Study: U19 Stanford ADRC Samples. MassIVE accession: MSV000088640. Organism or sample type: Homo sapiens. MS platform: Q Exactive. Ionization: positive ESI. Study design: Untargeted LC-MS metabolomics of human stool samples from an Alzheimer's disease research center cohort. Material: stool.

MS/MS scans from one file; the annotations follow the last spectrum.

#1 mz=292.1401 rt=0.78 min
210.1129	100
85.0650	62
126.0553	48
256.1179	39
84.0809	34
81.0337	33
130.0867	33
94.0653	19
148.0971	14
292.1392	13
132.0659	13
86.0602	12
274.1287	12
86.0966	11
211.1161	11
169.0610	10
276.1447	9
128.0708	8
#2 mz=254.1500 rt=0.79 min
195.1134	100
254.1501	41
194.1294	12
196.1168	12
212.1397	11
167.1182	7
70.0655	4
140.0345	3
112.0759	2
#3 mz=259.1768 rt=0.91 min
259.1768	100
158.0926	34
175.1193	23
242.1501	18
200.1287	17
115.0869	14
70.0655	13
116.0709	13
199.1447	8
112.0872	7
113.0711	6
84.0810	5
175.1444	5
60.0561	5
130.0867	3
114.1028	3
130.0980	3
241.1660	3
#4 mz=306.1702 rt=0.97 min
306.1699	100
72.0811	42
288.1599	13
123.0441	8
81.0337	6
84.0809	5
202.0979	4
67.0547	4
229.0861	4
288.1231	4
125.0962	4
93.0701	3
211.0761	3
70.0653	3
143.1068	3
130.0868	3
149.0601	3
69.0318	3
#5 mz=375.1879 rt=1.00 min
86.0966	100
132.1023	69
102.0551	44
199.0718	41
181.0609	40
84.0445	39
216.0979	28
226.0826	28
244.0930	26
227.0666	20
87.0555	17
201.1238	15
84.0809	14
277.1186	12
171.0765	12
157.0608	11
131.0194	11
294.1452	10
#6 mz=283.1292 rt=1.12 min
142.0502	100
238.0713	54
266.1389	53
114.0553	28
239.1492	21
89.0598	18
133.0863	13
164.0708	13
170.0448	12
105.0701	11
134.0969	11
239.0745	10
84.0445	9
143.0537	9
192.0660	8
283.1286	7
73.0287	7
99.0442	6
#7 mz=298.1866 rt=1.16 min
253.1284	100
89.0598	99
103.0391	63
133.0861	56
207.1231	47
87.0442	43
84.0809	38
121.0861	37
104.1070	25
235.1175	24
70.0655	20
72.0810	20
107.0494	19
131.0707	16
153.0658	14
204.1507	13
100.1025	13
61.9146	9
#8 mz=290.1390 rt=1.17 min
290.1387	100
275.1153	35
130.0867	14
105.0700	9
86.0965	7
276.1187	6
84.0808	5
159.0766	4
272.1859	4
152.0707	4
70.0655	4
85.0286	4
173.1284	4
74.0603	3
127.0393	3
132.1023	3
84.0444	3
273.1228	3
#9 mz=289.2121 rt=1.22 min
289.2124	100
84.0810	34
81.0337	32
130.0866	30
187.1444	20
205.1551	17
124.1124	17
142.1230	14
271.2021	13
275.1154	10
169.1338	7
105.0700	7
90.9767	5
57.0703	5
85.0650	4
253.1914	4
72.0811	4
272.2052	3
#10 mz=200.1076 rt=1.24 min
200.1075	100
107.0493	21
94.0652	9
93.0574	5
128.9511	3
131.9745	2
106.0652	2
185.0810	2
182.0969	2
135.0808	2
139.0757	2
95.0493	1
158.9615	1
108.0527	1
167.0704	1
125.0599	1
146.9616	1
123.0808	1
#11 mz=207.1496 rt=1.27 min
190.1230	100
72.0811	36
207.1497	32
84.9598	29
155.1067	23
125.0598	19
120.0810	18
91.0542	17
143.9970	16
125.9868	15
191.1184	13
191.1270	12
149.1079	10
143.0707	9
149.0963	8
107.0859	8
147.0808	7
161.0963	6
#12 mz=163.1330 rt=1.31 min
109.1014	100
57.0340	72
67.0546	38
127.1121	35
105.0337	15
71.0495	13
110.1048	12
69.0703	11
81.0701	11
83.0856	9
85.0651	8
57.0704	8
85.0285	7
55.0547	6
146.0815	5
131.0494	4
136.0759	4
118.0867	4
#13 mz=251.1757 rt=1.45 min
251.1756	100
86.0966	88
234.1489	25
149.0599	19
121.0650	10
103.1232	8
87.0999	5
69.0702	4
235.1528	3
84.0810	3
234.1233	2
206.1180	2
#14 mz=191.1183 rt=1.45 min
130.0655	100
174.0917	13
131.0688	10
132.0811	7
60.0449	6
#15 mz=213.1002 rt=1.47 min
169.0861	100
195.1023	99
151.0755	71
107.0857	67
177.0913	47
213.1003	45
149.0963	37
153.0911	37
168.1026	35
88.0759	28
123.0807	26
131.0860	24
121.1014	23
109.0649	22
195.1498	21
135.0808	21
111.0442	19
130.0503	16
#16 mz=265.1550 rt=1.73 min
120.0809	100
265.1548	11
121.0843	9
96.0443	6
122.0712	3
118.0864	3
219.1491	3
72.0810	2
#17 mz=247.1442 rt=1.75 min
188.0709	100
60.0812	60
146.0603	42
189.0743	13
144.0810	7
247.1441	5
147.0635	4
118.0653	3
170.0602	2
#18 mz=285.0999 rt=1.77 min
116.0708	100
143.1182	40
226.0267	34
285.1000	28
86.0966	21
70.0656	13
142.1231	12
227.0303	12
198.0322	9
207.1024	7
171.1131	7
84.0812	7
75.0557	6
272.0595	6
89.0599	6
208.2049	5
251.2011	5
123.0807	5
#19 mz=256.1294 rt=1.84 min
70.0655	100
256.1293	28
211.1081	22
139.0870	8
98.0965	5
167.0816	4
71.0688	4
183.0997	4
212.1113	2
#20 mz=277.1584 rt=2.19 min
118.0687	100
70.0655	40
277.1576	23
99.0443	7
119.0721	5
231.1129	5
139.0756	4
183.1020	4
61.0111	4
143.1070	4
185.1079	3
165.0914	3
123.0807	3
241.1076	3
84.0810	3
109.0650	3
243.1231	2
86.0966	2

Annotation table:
1 (292.1401): Likely formula C12H21NO7 ([M+H]+, ion C12H22NO7+).
Fragment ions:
- 81.0337 C5H5O+
- 84.0809 C5H10N+
- 85.0650 C5H9O+
- 86.0602 C4H8NO+
- 86.0966 C5H12N+
- 94.0653 C6H8N+ loss of C6H14O7
- 126.0553 C6H8NO2+ loss of C6H14O5
- 128.0708 C6H10NO2+ loss of C6H12O5
- 130.0867 C6H12NO2+ loss of C6H10O5
- 132.0659 C5H10NO3+ loss of C7H12O4
- 148.0971 C6H14NO3+ loss of C6H8O4
- 210.1129 C11H16NO3+ loss of CH6O4
- 256.1179 C12H18NO5+ loss of 2 H2O
- 274.1287 C12H20NO6+ loss of H2O
- 292.1392 C12H22NO7+ precursor
2 (254.1500): Composition C12H20N3O3+; not identified further. Likely class: Carboxylic acids and derivatives.
Fragment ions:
- 167.1182 C9H15N2O+ loss of C3H5NO2
- 194.1294 C10H16N3O+ loss of C2H4O2
- 195.1134 C10H15N2O2+ loss of C2H5NO
- 212.1397 C10H18N3O2+ loss of C2H2O
- 254.1501 C12H20N3O3+ precursor
3 (259.1768): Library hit: Arg-C5:0; C11H22N4O3; [M+H]+; C(C)CCC(=O)NC(CCCNC(=N)N)C(=O)O.
Fragment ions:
- 70.0655 C4H8N+ loss of C7H15N3O3
- 112.0872 C5H10N3+ loss of C6H13NO3
- 113.0711 C5H9N2O+ loss of C6H14N2O2
- 114.1028 C5H12N3+ loss of C6H11NO3
- 115.0869 C5H11N2O+ loss of C6H12N2O2
- 116.0709 C5H10NO2+ loss of C6H13N3O
- 130.0980 C5H12N3O+ loss of C6H11NO2
- 158.0926 C6H12N3O2+ from *C(CCCNC(=N)N)C(=O)O
- 175.1193 C6H15N4O2+ from *NC(CCCNC(=N)N)C(=O)O
- 199.1447 C10H19N2O2+ loss of CH4N2O
- 200.1287 C10H18NO3+ from *CCCC(NC(=O)CCCC)C(=O)O
- 241.1660 C11H21N4O2+ loss of H2O
- 242.1501 C11H20N3O3+ loss of NH3
- 259.1768 C11H23N4O3+ precursor
4 (306.1702): Tentative composition C17H24NO4+.
Fragment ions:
- 67.0547 C5H7+
- 70.0653 C4H8N+
- 72.0811 C4H10N+
- 81.0337 C5H5O+
- 84.0809 C5H10N+
- 93.0701 C7H9+
- 123.0441 C7H7O2+ loss of C10H17NO2
- 125.0962 C8H13O+ loss of C9H11NO3
- 130.0868 C6H12NO2+ loss of C11H12O2
- 143.1068 C8H15O2+ loss of C9H9NO2
- 149.0601 C9H9O2+ loss of C8H15NO2
- 211.0761 C14H11O2+ loss of C3H13NO2
- 229.0861 C14H13O3+ loss of C3H11NO
- 288.1599 C17H22NO3+ loss of H2O
- 306.1699 C17H24NO4+ precursor
5 (375.1879): Likely formula C15H26N4O7 ([M+H]+, ion C15H27N4O7+).
Possible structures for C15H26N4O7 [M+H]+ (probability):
- Asn-Glu-Ile, CCC(C)C(NC(=O)C(CCC(=O)O)NC(=O)C(N)CC(N)=O)C(=O)O (0.09)
- Asn-Glu-Leu, CC(C)CC(NC(=O)C(CCC(=O)O)NC(=O)C(N)CC(N)=O)C(=O)O (0.06)
- none of these (0.85)
Fragment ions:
- 84.0445 C4H6NO+
- 84.0809 C5H10N+
- 86.0966 C5H12N+
- 87.0555 C3H7N2O+
- 102.0551 C4H8NO2+
- 132.1023 C6H14NO2+
- 157.0608 C6H9N2O3+
- 171.0765 C7H11N2O3+
- 181.0609 C8H9N2O3+ loss of C7H18N2O4
- 199.0718 C8H11N2O4+ loss of C7H16N2O3
- 201.1238 C9H17N2O3+ loss of C6H10N2O4
- 216.0979 C8H14N3O4+ loss of C7H13NO3
- 226.0826 C9H12N3O4+ loss of C6H15NO3
- 227.0666 C9H11N2O5+ loss of C6H16N2O2
- 244.0930 C9H14N3O5+ loss of C6H13NO2
- 277.1186 C14H17N2O4+ loss of CH10N2O3
- 294.1452 C14H20N3O4+ loss of CH7NO3
6 (283.1292): Composition C13H19N2O5+; not identified further.
Fragment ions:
- 73.0287 C3H5O2+
- 84.0445 C4H6NO+ loss of C9H13NO4
- 89.0598 C4H9O2+ loss of C9H10N2O3
- 99.0442 C5H7O2+ loss of C8H12N2O3
- 105.0701 C8H9+ loss of C5H10N2O5
- 114.0553 C5H8NO2+ loss of C8H11NO3
- 133.0863 C6H13O3+ loss of C7H6N2O2
- 134.0969 C9H12N+ loss of C4H7NO5
- 142.0502 C6H8NO3+ loss of C7H11NO2
- 164.0708 C9H10NO2+ loss of C4H9NO3
- 170.0448 C7H8NO4+ loss of C6H11NO
- 192.0660 C10H10NO3+ loss of C3H9NO2
- 238.0713 C11H12NO5+ loss of C2H7N
- 283.1286 C13H19N2O5+ precursor
7 (298.1866): Composition C12H28NO7+; not identified further.
Fragment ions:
- 87.0442 C4H7O2+
- 89.0598 C4H9O2+
- 103.0391 C4H7O3+ loss of C8H21NO4
- 107.0494 C7H7O+ loss of C5H21NO6
- 121.0861 C5H13O3+ loss of C7H15NO4
- 131.0707 C6H11O3+ loss of C6H17NO4
- 133.0861 C6H13O3+ loss of C6H15NO4
- 207.1231 C9H19O5+ loss of C3H9NO2
- 235.1175 C10H19O6+ loss of C2H9NO
- 253.1284 C10H21O7+ loss of C2H7N
8 (290.1390): Composition C16H20NO4+; not identified further.
Fragment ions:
- 70.0655 C4H8N+
- 74.0603 C3H8NO+
- 84.0444 C4H6NO+
- 84.0808 C5H10N+
- 85.0286 C4H5O2+
- 86.0965 C5H12N+
- 105.0700 C8H9+ loss of C8H11NO4
- 127.0393 C6H7O3+ loss of C10H13NO
- 130.0867 C6H12NO2+ loss of C10H8O2
- 132.1023 C6H14NO2+ loss of C10H6O2
- 152.0707 C8H10NO2+ loss of C8H10O2
- 275.1153 C15H17NO4+•
- 290.1387 C16H20NO4+ precursor
9 (289.2121): Likely formula C14H28N2O4 ([M+H]+, ion C14H29N2O4+).
Fragment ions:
- 57.0703 C4H9+
- 72.0811 C4H10N+
- 81.0337 C5H5O+
- 84.0810 C5H10N+
- 85.0650 C5H9O+
- 105.0700 C8H9+ loss of C6H20N2O4
- 124.1124 C8H14N+ loss of C6H15NO4
- 130.0866 C6H12NO2+ loss of C8H17NO2
- 142.1230 C8H16NO+ loss of C6H13NO3
- 169.1338 C9H17N2O+ loss of C5H12O3
- 187.1444 C9H19N2O2+ loss of C5H10O2
- 205.1551 C9H21N2O3+ loss of C5H8O
- 253.1914 C14H25N2O2+ loss of 2 H2O
- 271.2021 C14H27N2O3+ loss of H2O
- 289.2124 C14H29N2O4+ precursor
10 (200.1076): Likely formula C13H13NO ([M+H]+, ion C13H14NO+).
Fragment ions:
- 93.0574 C6H7N+•
- 94.0652 C6H8N+ loss of C7H6O
- 95.0493 C6H7O+ loss of C7H7N
- 106.0652 C7H8N+ loss of C6H6O
- 107.0493 C7H7O+ loss of C6H7N
- 123.0808 C8H11O+ loss of C5H3N
- 135.0808 C9H11O+ loss of C4H3N
- 182.0969 C13H12N+ loss of H2O
- 200.1075 C13H14NO+ precursor
11 (207.1496): Likely formula C12H18N2O ([M+H]+, ion C12H19N2O+). Likely class: Benzene and substituted derivatives.
Possible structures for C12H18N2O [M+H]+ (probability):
- N-(4-aminobutyl)-2-phenylacetamide, NCCCCNC(=O)Cc1ccccc1 (in silico) (0.22)
- none of these (0.78)
Fragment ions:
- 72.0811 C4H10N+ loss of C8H9NO
- 91.0542 C7H7+ loss of C5H12N2O
- 107.0859 C8H11+ loss of C4H8N2O
- 120.0810 C8H10N+ loss of C4H9NO
- 147.0808 C10H11O+ loss of C2H8N2
- 149.0963 C10H13O+ loss of C2H6N2
- 149.1079 C9H13N2+ loss of C3H6O
- 161.0963 C11H13O+ loss of CH6N2
- 190.1230 C12H16NO+ loss of NH3
- 191.1184 C11H15N2O+ loss of CH4
- 207.1497 C12H19N2O+ precursor
12 (163.1330): Likely formula C8H18O3 ([M+H]+, ion C8H19O3+).
Fragment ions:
- 55.0547 C4H7+ loss of C4H12O3
- 57.0340 C3H5O+ loss of C5H14O2
- 57.0704 C4H9+ loss of C4H10O3
- 67.0546 C5H7+ loss of C3H12O3
- 69.0703 C5H9+ loss of C3H10O3
- 71.0495 C4H7O+ loss of C4H12O2
- 81.0701 C6H9+ loss of C2H10O3
- 83.0856 C6H11+ loss of C2H8O3
- 85.0651 C5H9O+ loss of C3H10O2
- 109.1014 C8H13+ loss of 3 H2O
- 127.1121 C8H15O+ loss of 2 H2O
13 (251.1757): Likely formula C14H22N2O2 ([M+H]+, ion C14H23N2O2+).
Possible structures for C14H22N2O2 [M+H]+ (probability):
- NCCCCCNC(=O)CCc1ccccc1O (in silico) (0.14)
- NCCCCCNC(=O)CCc1ccc(O)cc1 (in silico) (0.07)
- none of these (0.79)
Fragment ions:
- 69.0702 C5H9+ loss of C9H14N2O2
- 86.0966 C5H12N+ loss of C9H11NO2
- 103.1232 C5H15N2+ loss of C9H8O2
- 121.0650 C8H9O+ loss of C6H14N2O
- 149.0599 C9H9O2+ loss of C5H14N2
- 234.1489 C14H20NO2+ loss of NH3
- 251.1756 C14H23N2O2+ precursor
14 (191.1183): Composition C11H15N2O+; not identified further. Likely class: Indoles and derivatives.
Fragment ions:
- 60.0449 C2H6NO+ loss of C9H9N
- 130.0655 C9H8N+ loss of C2H7NO
- 132.0811 C9H10N+ loss of C2H5NO
- 174.0917 C11H12NO+ loss of NH3
15 (213.1002): Composition C11H14N2NaO+; not identified further. Likely class: Indoles and derivatives. Another ion of the same compound would help confirm this.
Fragment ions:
- 88.0759 C4H10NO+ loss of C7H4NNa
- 107.0857 C8H11+ loss of C3H3N2NaO
- 109.0649 C7H9O+ loss of C4H5N2Na
- 121.1014 C9H13+ loss of C2HN2NaO
- 123.0807 C8H11O+ loss of C3H3N2Na
- 130.0503 C6H7N2Na+•
- 131.0860 C10H11+ loss of CH3N2NaO
- 135.0808 C9H11O+ loss of C2H3N2Na
- 149.0963 C10H13O+ loss of CHN2Na
- 169.0861 C10H12NNa+•
- 213.1003 C11H14N2NaO+ precursor
16 (265.1550): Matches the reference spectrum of Phenylalanylvaline. Formula C14H20N2O3, ion [M+H]+, structure CC(C)C(NC(=O)C(N)Cc1ccccc1)C(=O)O. Class: Carboxylic acids and derivatives.
Fragment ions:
- 72.0810 C4H10N+ valine immonium
- 118.0864 C5H12NO2+ from *NC(C(=O)O)C(C)C
- 120.0809 C8H10N+ phenylalanine immonium
- 219.1491 C13H19N2O+ loss of CH2O2
- 265.1548 C14H21N2O3+ precursor
17 (247.1442): Neutral formula C14H18N2O2 ([M+H]+); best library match Hypaphorine, SMILES C[N+](C)(C)C(Cc1c[nH]c2ccccc12)C(=O)[O-]. Compound class: Carboxylic acids and derivatives.
Fragment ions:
- 60.0812 C3H10N+ protonated trimethylamine
- 118.0653 C8H8N+ from *c1c[nH]c2ccccc12
- 144.0810 C10H10N+ loss of C4H9NO2
- 146.0603 C9H8NO+ loss of C5H11NO
- 170.0602 C11H8NO+ loss of C3H11NO
- 188.0709 C11H10NO2+ loss of C3H9N
- 247.1441 C14H19N2O2+ precursor
18 (285.0999): Composition C14H18KN2O2+; not identified further. Another ion of the same compound would help confirm this.
Fragment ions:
- 70.0656 C4H8N+
- 75.0557 C2H7N2O+
- 84.0812 C5H10N+
- 86.0966 C5H12N+ loss of C9H6KNO2
- 116.0708 C5H10NO2+ loss of C9H8KN
- 123.0807 C8H11O+ loss of C6H7KN2O
- 142.1231 C8H16NO+ loss of C6H2KNO
- 143.1182 C7H15N2O+ loss of C7H3KO
- 171.1131 C8H15N2O2+ loss of C6H3K
- 198.0322 C10H9KNO+ loss of C4H9NO
- 226.0267 C11H9KNO2+ loss of C3H9N
- 285.1000 C14H18KN2O2+ precursor
19 (256.1294): Composition C11H18N3O4+; not identified further.
Fragment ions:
- 70.0655 C4H8N+ loss of C7H10N2O4
- 98.0965 C6H12N+ loss of C5H6N2O4
- 139.0870 C7H11N2O+ loss of C4H7NO3
- 167.0816 C8H11N2O2+ loss of C3H7NO2
- 211.1081 C10H15N2O3+ loss of CH3NO
- 256.1293 C11H18N3O4+ precursor
20 (277.1584): Likely formula C12H24N2O3S ([M+H]+, ion C12H25N2O3S+). Likely class: Carboxylic acids and derivatives.
Fragment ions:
- 70.0655 C4H8N+
- 99.0443 C5H7O2+ loss of C7H18N2OS
- 118.0687 C5H12NS+ loss of C7H13NO3
- 139.0756 C8H11O2+ loss of C4H14N2OS
- 277.1576 C12H25N2O3S+ precursor
